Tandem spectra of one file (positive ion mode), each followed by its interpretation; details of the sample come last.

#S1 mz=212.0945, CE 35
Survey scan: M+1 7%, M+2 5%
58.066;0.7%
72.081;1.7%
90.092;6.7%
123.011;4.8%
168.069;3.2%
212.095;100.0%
The ion is C7H18NO4S+. Likely class: Organic sulfonic acids and derivatives. RT 21.5 min.
Peaks: m/z 58.066 C3H8N+; m/z 72.081 C4H10N+; m/z 90.092 C4H12NO+; m/z 123.011 C3H7O3S+ (loss of C4H11NO); m/z 168.069 C5H14NO3S+ (loss of C2H4O); m/z 212.095 C7H18NO4S+ precursor

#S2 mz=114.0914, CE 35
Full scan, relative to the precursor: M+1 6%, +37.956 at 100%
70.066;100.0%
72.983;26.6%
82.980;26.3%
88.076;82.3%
The ion is C6H12NO+. RT 20.9 min.
Chance of each structure for C6H13NO2 [M+H-H2O]+: 4-(2-Hydroxyethyl)morpholine, OCCN1CCOCC1 (19%); 1-morpholin-4-ylethanol, CC(O)N1CCOCC1 (3%); not listed (78%)
Peaks: m/z 70.066 C4H8N+ (loss of C2H4O); m/z 88.076 C4H10NO+ (loss of C2H2)

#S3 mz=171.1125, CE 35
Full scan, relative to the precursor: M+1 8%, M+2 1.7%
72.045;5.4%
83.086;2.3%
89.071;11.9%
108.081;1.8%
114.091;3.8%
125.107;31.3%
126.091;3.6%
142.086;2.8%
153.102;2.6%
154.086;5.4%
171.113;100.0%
The ion is C8H15N2O2+. RT 21.6 min.
Chance of each structure for C8H14N2O2 [M+H]+: 1,5-diazecane-2,6-dione, O=C1CCCCNC(=O)CCN1 (10%); not listed (90%)
Peaks: m/z 72.045 C3H6NO+ (loss of C5H9NO); m/z 83.086 C6H11+ (loss of C2H4N2O2); m/z 89.071 C3H9N2O+ (loss of C5H6O); m/z 108.081 C7H10N+ (loss of CH5NO2); m/z 114.091 C6H12NO+ (loss of C2H3NO); m/z 125.107 C7H13N2+ (loss of CH2O2); m/z 126.091 C7H12NO+ (loss of CH3NO); m/z 142.086 C7H12NO2+ (loss of CH3N); m/z 153.102 C8H13N2O+ (loss of H2O); m/z 154.086 C8H12NO2+ (loss of NH3); m/z 171.113 C8H15N2O2+ precursor

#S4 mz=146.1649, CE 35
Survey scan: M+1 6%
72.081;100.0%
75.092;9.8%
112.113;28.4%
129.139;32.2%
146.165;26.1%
[M+H]+ of C7H19N3: spermidine, NCCCCNCCCN, or an isomer much like it. Likely class: Organonitrogen compounds. RT 22.3 min.
Chance of each structure for C7H19N3 [M+H]+: spermidine, NCCCCNCCCN (45%); not listed (55%)
Peaks: m/z 72.081 C4H10N+ (loss of C3H10N2); m/z 75.092 C3H11N2+ (loss of C4H9N); m/z 129.139 C7H17N2+ (loss of NH3); m/z 146.165 C7H20N3+ precursor

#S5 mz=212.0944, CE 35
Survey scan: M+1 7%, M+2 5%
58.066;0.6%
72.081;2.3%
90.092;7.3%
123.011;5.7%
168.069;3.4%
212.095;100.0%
The ion is C7H18NO4S+. Likely class: Organic sulfonic acids and derivatives. RT 20.7 min.
Peaks: m/z 58.066 C3H8N+; m/z 72.081 C4H10N+; m/z 90.092 C4H12NO+; m/z 123.011 C3H7O3S+ (loss of C4H11NO); m/z 168.069 C5H14NO3S+ (loss of C2H4O); m/z 212.095 C7H18NO4S+ precursor

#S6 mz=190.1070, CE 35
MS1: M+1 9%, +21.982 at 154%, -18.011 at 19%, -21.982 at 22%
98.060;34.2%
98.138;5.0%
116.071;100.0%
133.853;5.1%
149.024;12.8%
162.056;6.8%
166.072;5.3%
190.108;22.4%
The ion is C8H16NO4+. Likely class: Carboxylic acids and derivatives. RT 22.0 min.
Peaks: m/z 98.060 C5H8NO+ (loss of C3H8O3); m/z 116.071 C5H10NO2+ (loss of C3H6O2); m/z 190.108 C8H16NO4+ precursor

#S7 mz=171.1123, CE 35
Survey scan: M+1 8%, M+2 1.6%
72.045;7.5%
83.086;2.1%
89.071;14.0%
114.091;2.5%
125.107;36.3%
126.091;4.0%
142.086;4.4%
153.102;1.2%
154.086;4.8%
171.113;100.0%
The ion is C8H15N2O2+. RT 21.2 min.
Chance of each structure for C8H14N2O2 [M+H]+: 1,5-diazecane-2,6-dione, O=C1CCCCNC(=O)CCN1 (10%); not listed (90%)
Peaks: m/z 72.045 C3H6NO+ (loss of C5H9NO); m/z 83.086 C6H11+ (loss of C2H4N2O2); m/z 89.071 C3H9N2O+ (loss of C5H6O); m/z 114.091 C6H12NO+ (loss of C2H3NO); m/z 125.107 C7H13N2+ (loss of CH2O2); m/z 126.091 C7H12NO+ (loss of CH3NO); m/z 142.086 C7H12NO2+ (loss of CH3N); m/z 154.086 C8H12NO2+ (loss of NH3); m/z 171.113 C8H15N2O2+ precursor

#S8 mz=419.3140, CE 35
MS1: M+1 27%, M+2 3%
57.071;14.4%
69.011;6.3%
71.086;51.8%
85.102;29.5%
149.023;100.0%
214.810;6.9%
The ion is best explained as C26H43O4+. RT 21.0 min.
Peaks: m/z 57.071 C4H9+; m/z 71.086 C5H11+; m/z 85.102 C6H13+; m/z 149.023 C8H5O3+

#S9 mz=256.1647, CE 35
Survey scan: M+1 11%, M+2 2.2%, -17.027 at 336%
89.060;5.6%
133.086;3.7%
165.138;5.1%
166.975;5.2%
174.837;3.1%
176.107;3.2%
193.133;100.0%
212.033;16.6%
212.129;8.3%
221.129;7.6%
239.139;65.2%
C12H22N3O3+; most likely C12H18N2O3 as [M+NH4]+. No structure assigned. RT 20.9 min.
Peaks: m/z 165.138 C10H17N2+ (loss of C2H5NO3); m/z 193.133 C11H17N2O+ (loss of CH5NO2); m/z 212.129 C11H18NO3+ (loss of CH4N2); m/z 221.129 C12H17N2O2+ (loss of H2O + NH3); m/z 239.139 C12H19N2O3+ (loss of NH3)

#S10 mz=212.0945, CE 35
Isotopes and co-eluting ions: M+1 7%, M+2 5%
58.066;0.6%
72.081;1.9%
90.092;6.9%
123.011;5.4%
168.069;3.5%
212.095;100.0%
The ion is C7H18NO4S+. Likely class: Organic sulfonic acids and derivatives. RT 22.3 min.
Peaks: m/z 58.066 C3H8N+; m/z 72.081 C4H10N+; m/z 90.092 C4H12NO+; m/z 123.011 C3H7O3S+ (loss of C4H11NO); m/z 168.069 C5H14NO3S+ (loss of C2H4O); m/z 212.095 C7H18NO4S+ precursor

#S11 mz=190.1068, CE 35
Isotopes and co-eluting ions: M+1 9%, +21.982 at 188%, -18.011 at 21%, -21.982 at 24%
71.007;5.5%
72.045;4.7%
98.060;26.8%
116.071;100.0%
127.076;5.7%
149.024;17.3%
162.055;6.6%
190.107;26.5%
The ion is C8H16NO4+. Likely class: Carboxylic acids and derivatives. RT 20.8 min.
Peaks: m/z 72.045 C3H6NO+; m/z 98.060 C5H8NO+ (loss of C3H8O3); m/z 116.071 C5H10NO2+ (loss of C3H6O2); m/z 127.076 C7H11O2+ (loss of CH5NO2); m/z 190.107 C8H16NO4+ precursor

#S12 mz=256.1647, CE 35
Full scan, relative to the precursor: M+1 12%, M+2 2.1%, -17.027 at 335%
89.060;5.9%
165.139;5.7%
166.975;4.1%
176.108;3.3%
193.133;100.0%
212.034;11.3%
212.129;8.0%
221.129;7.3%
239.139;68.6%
C12H22N3O3+; most likely C12H18N2O3 as [M+NH4]+. No structure assigned. RT 21.7 min.
Peaks: m/z 165.139 C10H17N2+ (loss of C2H5NO3); m/z 193.133 C11H17N2O+ (loss of CH5NO2); m/z 212.129 C11H18NO3+ (loss of CH4N2); m/z 221.129 C12H17N2O2+ (loss of H2O + NH3); m/z 239.139 C12H19N2O3+ (loss of NH3)

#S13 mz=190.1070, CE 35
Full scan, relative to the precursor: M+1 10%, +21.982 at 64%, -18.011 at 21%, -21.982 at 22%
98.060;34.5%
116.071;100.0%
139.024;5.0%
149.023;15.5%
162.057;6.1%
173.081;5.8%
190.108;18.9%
The ion is C8H16NO4+. RT 21.6 min.
Peaks: m/z 98.060 C5H8NO+ (loss of C3H8O3); m/z 116.071 C5H10NO2+ (loss of C3H6O2); m/z 173.081 C8H13O4+ (loss of NH3); m/z 190.108 C8H16NO4+ precursor

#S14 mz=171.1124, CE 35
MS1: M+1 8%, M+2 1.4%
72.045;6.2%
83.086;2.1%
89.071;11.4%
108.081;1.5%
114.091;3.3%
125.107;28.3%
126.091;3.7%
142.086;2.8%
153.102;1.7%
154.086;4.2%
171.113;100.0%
The ion is C8H15N2O2+. RT 22.0 min.
Chance of each structure for C8H14N2O2 [M+H]+: 1,5-diazecane-2,6-dione, O=C1CCCCNC(=O)CCN1 (10%); not listed (90%)
Peaks: m/z 72.045 C3H6NO+ (loss of C5H9NO); m/z 83.086 C6H11+ (loss of C2H4N2O2); m/z 89.071 C3H9N2O+ (loss of C5H6O); m/z 108.081 C7H10N+ (loss of CH5NO2); m/z 114.091 C6H12NO+ (loss of C2H3NO); m/z 125.107 C7H13N2+ (loss of CH2O2); m/z 126.091 C7H12NO+ (loss of CH3NO); m/z 142.086 C7H12NO2+ (loss of CH3N); m/z 153.102 C8H13N2O+ (loss of H2O); m/z 154.086 C8H12NO2+ (loss of NH3); m/z 171.113 C8H15N2O2+ precursor

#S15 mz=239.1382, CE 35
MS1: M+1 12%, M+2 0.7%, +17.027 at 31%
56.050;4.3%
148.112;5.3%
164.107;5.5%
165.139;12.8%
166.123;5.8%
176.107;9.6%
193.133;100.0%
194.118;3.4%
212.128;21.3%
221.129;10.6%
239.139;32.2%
The ion is C12H19N2O3+. Likely class: Carboxylic acids and derivatives. RT 21.2 min.
Peaks: m/z 56.050 C3H6N+; m/z 148.112 C10H14N+ (loss of C2H5NO3); m/z 164.107 C10H14NO+ (loss of C2H5NO2); m/z 165.139 C10H17N2+ (loss of C2H2O3); m/z 166.123 C10H16NO+ (loss of C2H3NO2); m/z 176.107 C11H14NO+ (loss of CH5NO2); m/z 193.133 C11H17N2O+ (loss of CH2O2); m/z 212.128 C11H18NO3+ (loss of HCN); m/z 221.129 C12H17N2O2+ (loss of H2O); m/z 239.139 C12H19N2O3+ precursor

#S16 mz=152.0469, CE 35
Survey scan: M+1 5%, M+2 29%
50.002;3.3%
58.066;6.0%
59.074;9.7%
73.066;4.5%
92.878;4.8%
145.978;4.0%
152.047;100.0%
The ion is C6H11KNO+. This ion alone may not settle the call. RT 21.0 min.
Peaks: m/z 58.066 C3H8N+ (loss of C3H3KO); m/z 73.066 C4H9O+ (loss of C2H2KN); m/z 152.047 C6H11KNO+ precursor

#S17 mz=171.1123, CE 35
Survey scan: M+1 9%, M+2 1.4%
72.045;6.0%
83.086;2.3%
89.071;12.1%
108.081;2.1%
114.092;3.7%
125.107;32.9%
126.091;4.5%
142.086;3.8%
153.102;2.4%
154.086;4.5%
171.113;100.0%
The ion is C8H15N2O2+. RT 20.8 min.
Chance of each structure for C8H14N2O2 [M+H]+: 1,5-diazecane-2,6-dione, O=C1CCCCNC(=O)CCN1 (10%); not listed (90%)
Peaks: m/z 72.045 C3H6NO+ (loss of C5H9NO); m/z 83.086 C6H11+ (loss of C2H4N2O2); m/z 89.071 C3H9N2O+ (loss of C5H6O); m/z 108.081 C7H10N+ (loss of CH5NO2); m/z 114.092 C6H12NO+ (loss of C2H3NO); m/z 125.107 C7H13N2+ (loss of CH2O2); m/z 126.091 C7H12NO+ (loss of CH3NO); m/z 142.086 C7H12NO2+ (loss of CH3N); m/z 153.102 C8H13N2O+ (loss of H2O); m/z 154.086 C8H12NO2+ (loss of NH3); m/z 171.113 C8H15N2O2+ precursor

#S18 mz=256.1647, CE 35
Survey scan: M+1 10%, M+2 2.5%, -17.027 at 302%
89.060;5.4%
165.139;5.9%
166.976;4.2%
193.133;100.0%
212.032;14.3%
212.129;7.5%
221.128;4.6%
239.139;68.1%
C12H22N3O3+; most likely C12H18N2O3 as [M+NH4]+. No structure assigned. RT 21.3 min.
Peaks: m/z 165.139 C10H17N2+ (loss of C2H5NO3); m/z 193.133 C11H17N2O+ (loss of CH5NO2); m/z 212.129 C11H18NO3+ (loss of CH4N2); m/z 239.139 C12H19N2O3+ (loss of NH3)

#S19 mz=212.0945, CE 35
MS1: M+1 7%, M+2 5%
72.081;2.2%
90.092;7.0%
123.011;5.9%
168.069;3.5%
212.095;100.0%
The ion is C7H18NO4S+. Likely class: Organic sulfonic acids and derivatives. RT 21.9 min.
Chance of each structure for C7H17NO4S [M+H]+: C[N+](C)(CCO)CCCS(=O)(=O)[O-] (30%); not listed (70%)
Peaks: m/z 72.081 C4H10N+; m/z 90.092 C4H12NO+; m/z 123.011 C3H7O3S+ (loss of C4H11NO); m/z 168.069 C5H14NO3S+ (loss of C2H4O); m/z 212.095 C7H18NO4S+ precursor

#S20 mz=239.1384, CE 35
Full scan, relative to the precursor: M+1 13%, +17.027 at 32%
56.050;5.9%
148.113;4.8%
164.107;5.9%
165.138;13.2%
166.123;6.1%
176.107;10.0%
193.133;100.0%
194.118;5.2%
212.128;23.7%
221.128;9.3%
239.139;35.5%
The ion is C12H19N2O3+. Likely class: Carboxylic acids and derivatives. RT 21.6 min.
Peaks: m/z 56.050 C3H6N+; m/z 148.113 C10H14N+ (loss of C2H5NO3); m/z 164.107 C10H14NO+ (loss of C2H5NO2); m/z 165.138 C10H17N2+ (loss of C2H2O3); m/z 166.123 C10H16NO+ (loss of C2H3NO2); m/z 176.107 C11H14NO+ (loss of CH5NO2); m/z 193.133 C11H17N2O+ (loss of CH2O2); m/z 194.118 C11H16NO2+ (loss of CH3NO); m/z 212.128 C11H18NO3+ (loss of HCN); m/z 221.128 C12H17N2O2+ (loss of H2O); m/z 239.139 C12H19N2O3+ precursor

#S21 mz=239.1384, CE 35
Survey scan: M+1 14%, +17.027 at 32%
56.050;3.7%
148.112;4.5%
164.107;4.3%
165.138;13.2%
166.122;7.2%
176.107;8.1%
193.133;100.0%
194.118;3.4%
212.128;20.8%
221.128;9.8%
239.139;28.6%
The ion is C12H19N2O3+. Likely class: Carboxylic acids and derivatives. RT 22.0 min.
Peaks: m/z 148.112 C10H14N+ (loss of C2H5NO3); m/z 164.107 C10H14NO+ (loss of C2H5NO2); m/z 165.138 C10H17N2+ (loss of C2H2O3); m/z 166.122 C10H16NO+ (loss of C2H3NO2); m/z 176.107 C11H14NO+ (loss of CH5NO2); m/z 193.133 C11H17N2O+ (loss of CH2O2); m/z 212.128 C11H18NO3+ (loss of HCN); m/z 221.128 C12H17N2O2+ (loss of H2O); m/z 239.139 C12H19N2O3+ precursor

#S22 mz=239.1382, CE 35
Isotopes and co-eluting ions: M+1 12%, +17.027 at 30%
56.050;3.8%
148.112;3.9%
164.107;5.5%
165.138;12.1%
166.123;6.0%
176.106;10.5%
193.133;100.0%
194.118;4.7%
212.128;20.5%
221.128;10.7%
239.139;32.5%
The ion is C12H19N2O3+. Likely class: Carboxylic acids and derivatives. RT 20.8 min.
Peaks: m/z 164.107 C10H14NO+ (loss of C2H5NO2); m/z 165.138 C10H17N2+ (loss of C2H2O3); m/z 166.123 C10H16NO+ (loss of C2H3NO2); m/z 176.106 C11H14NO+ (loss of CH5NO2); m/z 193.133 C11H17N2O+ (loss of CH2O2); m/z 194.118 C11H16NO2+ (loss of CH3NO); m/z 212.128 C11H18NO3+ (loss of HCN); m/z 221.128 C12H17N2O2+ (loss of H2O); m/z 239.139 C12H19N2O3+ precursor

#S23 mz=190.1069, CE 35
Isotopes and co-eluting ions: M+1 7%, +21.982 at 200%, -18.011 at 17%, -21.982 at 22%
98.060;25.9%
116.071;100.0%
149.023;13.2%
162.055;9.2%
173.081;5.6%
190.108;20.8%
The ion is C8H16NO4+. RT 21.2 min.
Peaks: m/z 98.060 C5H8NO+ (loss of C3H8O3); m/z 116.071 C5H10NO2+ (loss of C3H6O2); m/z 173.081 C8H13O4+ (loss of NH3); m/z 190.108 C8H16NO4+ precursor

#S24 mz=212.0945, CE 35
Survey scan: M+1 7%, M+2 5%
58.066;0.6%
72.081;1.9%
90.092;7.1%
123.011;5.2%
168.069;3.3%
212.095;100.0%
The ion is C7H18NO4S+. Likely class: Organic sulfonic acids and derivatives. RT 21.1 min.
Peaks: m/z 58.066 C3H8N+; m/z 72.081 C4H10N+; m/z 90.092 C4H12NO+; m/z 123.011 C3H7O3S+ (loss of C4H11NO); m/z 168.069 C5H14NO3S+ (loss of C2H4O); m/z 212.095 C7H18NO4S+ precursor

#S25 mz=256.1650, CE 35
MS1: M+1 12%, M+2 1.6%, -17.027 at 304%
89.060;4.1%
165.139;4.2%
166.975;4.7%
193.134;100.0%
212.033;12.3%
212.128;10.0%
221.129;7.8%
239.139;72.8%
C12H22N3O3+; most likely C12H18N2O3 as [M+NH4]+. No structure assigned. RT 22.1 min.
Peaks: m/z 165.139 C10H17N2+ (loss of C2H5NO3); m/z 193.134 C11H17N2O+ (loss of CH5NO2); m/z 212.128 C11H18NO3+ (loss of CH4N2); m/z 221.129 C12H17N2O2+ (loss of H2O + NH3); m/z 239.139 C12H19N2O3+ (loss of NH3)

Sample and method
Species: Mus musculus
Acquired on: Thermo Q Exactive Orbitrap
Study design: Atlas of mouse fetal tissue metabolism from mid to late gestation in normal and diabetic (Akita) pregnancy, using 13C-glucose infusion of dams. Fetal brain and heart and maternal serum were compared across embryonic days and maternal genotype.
Material: fetal heart
Genotype: Akita diabetic dam
Health: diabetic pregnancy (hyperglycemic)
Time: embryonic day 12
Treatment: 13C-glucose infusion of dam for 3 hours
Study: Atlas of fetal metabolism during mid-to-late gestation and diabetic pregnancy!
